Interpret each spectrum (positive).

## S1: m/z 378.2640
- (361.1999 : 5822)
- (329.1746 : 6892)
- (311.1638 : 4786)
- (209.1327 : 4261)
- (183.1168 : 4378) "C14H15+"
- (169.1008 : 4498) "C13H13+"
- (159.1172 : 4749) "C12H15+"
- (157.1011 : 6742) "C12H13+"
- (147.1169 : 4089) "C11H15+"
- (145.1013 : 7535) "C11H13+"
- (143.0857 : 4845) "C11H11+"
- (135.0806 : 4460) "C9H11O+"
- (133.1012 : 7512) "C10H13+"
- (131.0856 : 7488) "C10H11+"
- (129.0698 : 5000) "C10H9+"
- (121.1011 : 6549) "C9H13+"
- (119.0856 : 8160) "C9H11+"
- (117.0700 : 6225) "C9H9+"
- (109.1013 : 6939) "C8H13+"
- (109.0650 : 5371) "C7H9O+"
- (107.0856 : 9169) "C8H11+"
- (105.0700 : 9925) "C8H9+"
- (95.0856 : 10000) "C7H11+"
- (95.0494 : 4138) "C6H7O+"
- (93.0699 : 7427) "C7H9+"
- (91.0542 : 6122) "C7H7+"
- (81.0701 : 7277) "C6H9+"
- (79.0545 : 6075) "C6H7+"
Which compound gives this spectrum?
The ion is C22H36NO4+. Confidence 1.00. tR 9.9 min.

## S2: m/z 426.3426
- (409.3163 : 1886) "C21H45O7+"
- (283.1751 : 2288) "C12H27O7+"
- (215.2007 : 718) "C13H27O2+"
- (213.1487 : 729) "C12H21O3+"
- (187.1120 : 1436) "C13H15O+"
- (177.1124 : 1553) "C8H17O4+"
- (163.1119 : 712) "C11H15O+"
- (159.1168 : 453) "C12H15+"
- (157.1013 : 473) "C12H13+"
- (147.1169 : 452) "C11H15+"
- (145.1013 : 618) "C11H13+"
- (135.1169 : 866) "C10H15+"
- (135.0801 : 506) "C9H11O+"
- (133.0860 : 5332) "C6H13O3+"
- (131.0856 : 520) "C10H11+"
- (123.0803 : 551) "C8H11O+"
- (121.1012 : 629) "C9H13+"
- (119.0856 : 728) "C9H11+"
- (109.1013 : 744) "C8H13+"
- (109.0648 : 511) "C7H9O+"
- (107.0856 : 1154) "C8H11+"
- (105.0700 : 614) "C8H9+"
- (95.0856 : 818) "C7H11+"
- (95.0492 : 610) "C6H7O+"
- (93.0701 : 594) "C7H9+"
- (89.0598 : 10000) "C4H9O2+"
- (85.1014 : 1724) "C6H13+"
- (81.0701 : 757) "C6H9+"
What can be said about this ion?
Likely formula C21H44O7 ([M+NH4]+, ion C21H48NO7+). Likely class: Organooxygen compounds. Confidence 0.96. tR 9.9 min.
Ranked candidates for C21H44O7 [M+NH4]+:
- CCCCCCCCCOCCOCCOCCOCCOCCOCCO 0.49
- something else 0.51

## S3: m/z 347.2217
- (347.2216 : 3413) "C21H31O4+ precursor"
- (329.2115 : 3848) "C21H29O3+"
- (231.1380 : 2086) "C15H19O2+"
- (187.1120 : 2185) "C13H15O+"
- (171.1169 : 1794) "C13H15+"
- (169.1013 : 2311) "C13H13+"
- (159.1171 : 1921) "C12H15+"
- (157.1013 : 2367) "C12H13+"
- (145.1012 : 2791) "C11H13+"
- (143.0857 : 1775) "C11H11+"
- (135.0806 : 2539) "C9H11O+"
- (133.1012 : 1699) "C10H13+"
- (131.0855 : 2710) "C10H11+"
- (123.0805 : 1782) "C8H11O+"
- (119.0856 : 3152) "C9H11+"
- (117.0699 : 2179) "C9H9+"
- (113.0598 : 10000) "C6H9O2+"
- (109.1012 : 2163) "C8H13+"
- (109.0649 : 4075) "C7H9O+"
- (107.0856 : 2776) "C8H11+"
- (105.0699 : 2727) "C8H9+"
- (95.0855 : 3237) "C7H11+"
- (95.0492 : 4590) "C6H7O+"
- (93.0700 : 2954) "C7H9+"
- (91.0544 : 3345) "C7H7+"
- (85.0650 : 2913) "C5H9O+"
- (81.0701 : 3743) "C6H9+"
- (79.0545 : 2292) "C6H7+"
Best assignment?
Likely formula C21H30O4 ([M+H]+, ion C21H31O4+). Confidence 0.87. tR 9.9 min.

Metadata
Source given for the study: Ocean Environmental Samples
MS platform: Q Exactive
Method: Q Exactive LC-MS
Data set: 220420 PlumesBlooms EnvMetabOrbi
MassIVE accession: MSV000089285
